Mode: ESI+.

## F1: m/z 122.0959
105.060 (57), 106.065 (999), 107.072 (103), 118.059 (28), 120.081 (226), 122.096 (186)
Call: C8H12N+; most likely C8H11N as [M+H]+. No structure assigned. Class: Pyridines and derivatives. Retention 19.1 min.
Peak assignments: m/z 106.065 C7H8N+ (loss of CH4) | m/z 122.096 C8H12N+ (precursor)
Candidates for C8H11N [M+H]+, with the chance of each: 2,4,6-Trimethylpyridine, Cc1cc(C)nc(C)c1 (0.12) | 2,4,5-trimethylpyridine, Cc1cc(C)c(C)cn1 (0.03) | 2,3,6-trimethylpyridine, Cc1ccc(C)c(C)n1 (0.03) | 2,3,4-trimethylpyridine, Cc1ccnc(C)c1C (0.03) | 2,3,5-Trimethylpyridine, Cc1cnc(C)c(C)c1 (0.03) | not listed (0.76)

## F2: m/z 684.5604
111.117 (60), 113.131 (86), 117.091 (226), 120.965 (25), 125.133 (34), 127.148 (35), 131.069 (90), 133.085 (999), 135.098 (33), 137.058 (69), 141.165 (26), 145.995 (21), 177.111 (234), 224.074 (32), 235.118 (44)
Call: C36H78NO10+; most likely C36H74O10 as [M+NH4]+. No structure assigned. Class: Organooxygen compounds. Retention 19.8 min.
Peak assignments: m/z 111.117 C8H15+ | m/z 113.131 C8H17+ | m/z 117.091 C6H13O2+ | m/z 131.069 C6H11O3+ | m/z 137.058 C8H9O2+ | m/z 235.118 C10H19O6+
Candidates for C36H74O10 [M+NH4]+, with the chance of each: CCCCCCCCCCCCCCCCCCOCCOCCOCCOCCOCCOCCOCCOCCOCCO (0.53) | not listed (0.47)

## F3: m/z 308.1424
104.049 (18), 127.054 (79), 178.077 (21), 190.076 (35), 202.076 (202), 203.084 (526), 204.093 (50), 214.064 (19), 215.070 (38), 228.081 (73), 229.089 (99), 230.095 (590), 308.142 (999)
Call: C23H18N+; most likely C23H17N as [M+H]+. No structure assigned. Class: Pyridines and derivatives. Retention 20.5 min.
Peak assignments: m/z 127.054 C10H7+ | m/z 203.084 C16H11+ | m/z 228.081 C17H10N+ (loss of C6H8) | m/z 230.095 C17H12N+ (loss of C6H6) | m/z 308.142 C23H18N+ (precursor)

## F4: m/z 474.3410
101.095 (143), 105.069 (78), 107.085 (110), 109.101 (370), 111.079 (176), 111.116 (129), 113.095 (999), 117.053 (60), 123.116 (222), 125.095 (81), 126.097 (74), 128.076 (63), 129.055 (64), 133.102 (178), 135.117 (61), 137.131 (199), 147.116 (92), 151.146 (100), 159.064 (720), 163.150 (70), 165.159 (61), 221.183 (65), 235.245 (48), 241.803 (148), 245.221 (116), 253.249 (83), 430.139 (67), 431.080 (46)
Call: C25H48NO7+; most likely C25H44O7 as [M+NH4]+. No structure assigned. Retention 20.6 min.
Peak assignments: m/z 101.095 C6H13O+ | m/z 105.069 C8H9+ | m/z 107.085 C8H11+ | m/z 109.101 C8H13+ | m/z 111.079 C7H11O+ | m/z 111.116 C8H15+ | m/z 113.095 C7H13O+ | m/z 117.053 C5H9O3+ | m/z 123.116 C9H15+ | m/z 125.095 C8H13O+ | m/z 129.055 C6H9O3+ | m/z 135.117 C10H15+ | m/z 137.131 C10H17+ | m/z 147.116 C11H15+ | m/z 159.064 C7H11O4+

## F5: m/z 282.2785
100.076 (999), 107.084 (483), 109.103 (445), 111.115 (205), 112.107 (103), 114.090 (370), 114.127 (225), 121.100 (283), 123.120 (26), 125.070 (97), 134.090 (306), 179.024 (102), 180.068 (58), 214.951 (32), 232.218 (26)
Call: The ion is C18H36NO+. Retention 20.6 min.
Peak assignments: m/z 100.076 C5H10NO+ | m/z 107.084 C8H11+ | m/z 111.115 C8H15+ | m/z 114.090 C6H12NO+ | m/z 114.127 C7H16N+ | m/z 121.100 C9H13+

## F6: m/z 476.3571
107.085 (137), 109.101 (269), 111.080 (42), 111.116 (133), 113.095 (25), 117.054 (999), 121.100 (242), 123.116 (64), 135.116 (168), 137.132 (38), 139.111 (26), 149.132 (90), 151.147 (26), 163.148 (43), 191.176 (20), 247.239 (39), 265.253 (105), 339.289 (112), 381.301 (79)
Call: C25H50NO7+; most likely C25H46O7 as [M+NH4]+. No structure assigned. Retention 20.7 min.
Peak assignments: m/z 107.085 C8H11+ | m/z 109.101 C8H13+ | m/z 111.080 C7H11O+ | m/z 111.116 C8H15+ | m/z 117.054 C5H9O3+ | m/z 121.100 C9H13+ | m/z 123.116 C9H15+ | m/z 135.116 C10H15+ | m/z 149.132 C11H17+ | m/z 163.148 C12H19+ | m/z 265.253 C18H33O+ | m/z 339.289 C21H39O3+ | m/z 381.301 C23H41O4+ (loss of C2H9NO3)

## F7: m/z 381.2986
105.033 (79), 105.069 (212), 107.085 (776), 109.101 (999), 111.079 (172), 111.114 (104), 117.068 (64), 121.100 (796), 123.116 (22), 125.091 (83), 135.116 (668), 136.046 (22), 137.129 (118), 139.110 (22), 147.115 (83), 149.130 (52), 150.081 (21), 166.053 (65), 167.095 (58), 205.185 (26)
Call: The ion is C23H41O4+. Retention 20.7 min.
Peak assignments: m/z 105.033 C7H5O+ | m/z 105.069 C8H9+ | m/z 107.085 C8H11+ | m/z 109.101 C8H13+ | m/z 111.079 C7H11O+ | m/z 121.100 C9H13+ | m/z 135.116 C10H15+ | m/z 147.115 C11H15+

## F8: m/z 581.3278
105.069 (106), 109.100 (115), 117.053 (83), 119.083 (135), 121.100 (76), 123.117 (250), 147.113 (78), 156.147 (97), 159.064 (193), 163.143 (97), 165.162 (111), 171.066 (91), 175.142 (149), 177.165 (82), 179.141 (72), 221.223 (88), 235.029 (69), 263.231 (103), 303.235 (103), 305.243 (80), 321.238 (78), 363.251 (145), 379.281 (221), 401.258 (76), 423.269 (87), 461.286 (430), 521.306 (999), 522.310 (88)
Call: C29H50NaO10+; most likely C29H50O10 as [M+Na]+. No structure assigned. Another ion of the same compound would help confirm this. Retention 20.8 min.
Peak assignments: m/z 105.069 C8H9+ | m/z 109.100 C8H13+ | m/z 117.053 C5H9O3+ | m/z 121.100 C9H13+ | m/z 123.117 C9H15+ | m/z 159.064 C7H11O4+ | m/z 165.162 C12H21+ | m/z 305.243 C18H34NaO2+ | m/z 521.306 C27H46NaO8+ (loss of C2H4O2)

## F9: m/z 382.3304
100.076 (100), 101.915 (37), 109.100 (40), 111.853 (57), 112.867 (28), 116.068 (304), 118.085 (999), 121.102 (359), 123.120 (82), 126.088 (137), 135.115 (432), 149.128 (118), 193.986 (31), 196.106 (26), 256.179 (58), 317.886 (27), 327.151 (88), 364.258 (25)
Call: C23H44NO3+; most likely C23H43NO3 as [M+H]+. No structure assigned. Class: Carboxylic acids and derivatives. Retention 21.4 min.
Peak assignments: m/z 100.076 C5H10NO+ | m/z 109.100 C8H13+ | m/z 118.085 C5H12NO2+ | m/z 135.115 C10H15+

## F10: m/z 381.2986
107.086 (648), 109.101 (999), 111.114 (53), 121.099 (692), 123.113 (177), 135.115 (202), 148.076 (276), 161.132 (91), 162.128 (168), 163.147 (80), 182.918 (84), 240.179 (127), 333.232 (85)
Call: The ion is C23H41O4+. Retention 21.7 min.
Peak assignments: m/z 107.086 C8H11+ | m/z 109.101 C8H13+ | m/z 121.099 C9H13+ | m/z 135.115 C10H15+ | m/z 161.132 C12H17+ | m/z 163.147 C12H19+

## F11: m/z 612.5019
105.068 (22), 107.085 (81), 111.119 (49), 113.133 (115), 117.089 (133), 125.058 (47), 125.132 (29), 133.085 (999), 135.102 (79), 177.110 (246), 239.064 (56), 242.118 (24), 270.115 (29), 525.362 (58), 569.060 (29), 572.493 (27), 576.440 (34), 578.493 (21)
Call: C32H70NO9+; most likely C32H66O9 as [M+NH4]+. No structure assigned. Class: Organooxygen compounds. Retention 23.5 min.
Peak assignments: m/z 107.085 C8H11+ | m/z 113.133 C8H17+ | m/z 117.089 C6H13O2+ | m/z 125.058 C7H9O2+ | m/z 135.102 C6H15O3+
Candidates for C32H66O9 [M+NH4]+, with the chance of each: CCCCCCCCCCCCCCCCOCCOCCOCCOCCOCCOCCOCCOCCO (0.50) | not listed (0.50)

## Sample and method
Species named by the depositors: Environmental
MS platform: Agilent 6545 LC/Q-TOF
This injection: treatment: Dantrolene; medium: GAM medium
Project: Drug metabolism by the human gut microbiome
